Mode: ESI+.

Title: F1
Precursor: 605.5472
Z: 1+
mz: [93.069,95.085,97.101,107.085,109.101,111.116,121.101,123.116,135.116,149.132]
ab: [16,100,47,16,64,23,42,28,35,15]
label: ["C7H9+","C7H11+","C7H13+","C8H11+","C8H13+","C8H15+","C9H13+","C9H15+","C10H15+","C11H17+"]
Interpretation: Likely formula C39H74O5 ([M+H-H2O]+, ion C39H73O4+). Class: Glycerolipids. Retention time: 63.3 min.

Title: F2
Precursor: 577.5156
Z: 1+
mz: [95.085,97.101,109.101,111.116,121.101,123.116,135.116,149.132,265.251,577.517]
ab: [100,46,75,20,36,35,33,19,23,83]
label: ["C7H11+","C7H13+","C8H13+","C8H15+","C9H13+","C9H15+","C10H15+","C11H17+","C18H33O+","C37H69O4+ precursor"]
Interpretation: Ion formula C37H69O4+; adduct and structure open. Class: Glycerolipids. Retention time: 63.4 min.

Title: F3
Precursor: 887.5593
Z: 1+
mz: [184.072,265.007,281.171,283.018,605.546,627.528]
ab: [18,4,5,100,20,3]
label: ["C9H12O4+•","C6H11NaO8P+","C14H26NaO4+","C6H13NaO9P+",null,null]
Interpretation: Likely formula C45H85O13P ([M+Na]+, ion C45H85NaO13P+). Class: Glycerophospholipids. Retention time: 63.6 min.

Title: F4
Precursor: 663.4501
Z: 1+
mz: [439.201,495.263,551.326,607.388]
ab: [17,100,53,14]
label: ["C26H32O4P+","C30H40O4P+","C34H48O4P+","C38H56O4P+"]
Interpretation: Tris(2,4-di-tert-butylphenyl)phosphate, C42H63O4P, [M+H]+, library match (level 2). SMILES CC(C)(C)c1ccc(OP(=O)(Oc2ccc(C(C)(C)C)cc2C(C)(C)C)Oc2ccc(C(C)(C)C)cc2C(C)(C)C)c(C(C)(C)C)c1 Stereochemistry is not determined. Compound class: Organic acids and derivatives > Organic phosphoric acids and derivatives. Retention time: 63.7 min.

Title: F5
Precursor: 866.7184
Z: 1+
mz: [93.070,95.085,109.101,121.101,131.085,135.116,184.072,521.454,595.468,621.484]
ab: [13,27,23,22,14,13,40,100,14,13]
label: ["C7H9+","C7H11+","C8H13+","C9H13+","C10H11+","C10H15+",null,"C33H61O4+","C39H63O4+","C41H65O4+"]
Interpretation: Level 3: TG 52:7 | C55H92O6 | [M+NH4]+. Retention time: 63.9 min.

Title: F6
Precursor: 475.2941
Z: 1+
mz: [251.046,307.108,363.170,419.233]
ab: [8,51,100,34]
label: ["C12H12O4P+","C16H20O4P+","C20H28O4P+","C24H36O4P+"]
Interpretation: Likely formula C28H43O4P ([M+H]+, ion C28H44O4P+). Class: Organic phosphoric acids and derivatives. Retention time: 64.2 min.
Candidates for C28H43O4P [M+H]+, with the chance of each: 0.35 bis(2,4-ditert-butylphenyl) hydrogen phosphate, CC(C)(C)c1ccc(OP(=O)(O)Oc2ccc(C(C)(C)C)cc2C(C)(C)C)c(C(C)(C)C)c1 | 0.65 none of these

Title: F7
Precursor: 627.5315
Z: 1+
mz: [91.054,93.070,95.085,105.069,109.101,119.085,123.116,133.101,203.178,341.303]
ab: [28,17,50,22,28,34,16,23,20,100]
label: ["C7H7+","C7H9+","C7H11+","C8H9+","C8H13+","C9H11+","C9H15+","C10H13+","C15H23+","C21H41O3+"]
Interpretation: Likely formula C41H72O5 ([M+H-H2O]+, ion C41H71O4+). Class: Glycerolipids. Retention time: 64.4 min.

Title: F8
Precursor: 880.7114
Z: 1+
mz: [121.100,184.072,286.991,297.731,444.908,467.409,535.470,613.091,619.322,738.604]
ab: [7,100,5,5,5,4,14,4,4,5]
label: ["C9H13+","C5H15NO4P+",null,null,null,null,"C34H63O4+",null,null,null]
Interpretation: Level 3: PC O-44:4 | C52H98NO7P | [M+H]+. Sum composition; the individual chains are not resolved. Retention time: 64.6 min.

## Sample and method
Species: Homo sapiens
MS platform: LTQ Orbitrap Velos
Preparation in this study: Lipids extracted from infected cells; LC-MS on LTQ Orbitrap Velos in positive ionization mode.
Material: cells
Treatment: icSARS-CoV infection
Dose: MOI 5
Time: 12 h post-infection
Method: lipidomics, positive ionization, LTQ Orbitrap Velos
Strain: 2B4
Study: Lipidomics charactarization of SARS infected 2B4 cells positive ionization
Tags: proteomics
